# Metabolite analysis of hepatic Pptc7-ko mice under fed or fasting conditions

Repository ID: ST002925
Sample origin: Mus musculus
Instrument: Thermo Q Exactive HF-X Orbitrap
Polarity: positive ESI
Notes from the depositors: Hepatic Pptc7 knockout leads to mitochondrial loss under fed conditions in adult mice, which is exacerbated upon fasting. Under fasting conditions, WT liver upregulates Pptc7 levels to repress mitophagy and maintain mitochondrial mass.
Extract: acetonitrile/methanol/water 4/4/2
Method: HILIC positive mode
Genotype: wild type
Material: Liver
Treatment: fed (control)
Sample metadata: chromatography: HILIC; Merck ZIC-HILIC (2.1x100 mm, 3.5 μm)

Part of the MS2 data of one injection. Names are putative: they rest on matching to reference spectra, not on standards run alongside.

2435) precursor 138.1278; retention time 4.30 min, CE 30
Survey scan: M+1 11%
58.0659 33 C3H8N+ | 79.0549 32 C6H7+ | 81.0706 39 C6H9+ | 82.0659 50 C5H8N+ | 93.0705 136 C7H9+ | 96.0814 60 C6H10N+ | 105.0704 53 | 110.0716 25 | 110.0969 27 C7H12N+ | 121.1015 614 C9H13+ | 138.1279 999 precursor
What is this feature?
Ion formula C9H16N+; adduct and structure open. Estimated probability 1.00.

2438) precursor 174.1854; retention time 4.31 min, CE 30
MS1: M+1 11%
57.0706 6 C4H9+ | 62.0608 5 C2H8NO+ | 100.1126 24 C6H14N+ | 114.1281 8 C7H16N+ | 118.1230 55 C6H16NO+ | 156.1748 18 C10H22N+ | 174.1855 999 precursor
Identity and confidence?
Ion formula C10H24NO+; adduct and structure open. May be an in-source fragment. Estimated probability 1.00.

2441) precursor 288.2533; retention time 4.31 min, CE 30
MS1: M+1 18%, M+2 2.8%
70.0659 78 C4H8N+ | 88.0763 722 C4H10NO+ | 106.0868 999 C4H12NO2+ | 226.2531 86 | 227.2007 368 C14H27O2+ | 270.2428 49 C16H32NO2+ | 288.2534 106 precursor
Best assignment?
[M+H]+ of Lauryl diethanolamide (C16H33NO3); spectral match. CCCCCCCCCCCC(=O)N(CCO)CCO Chain isomers are possible.
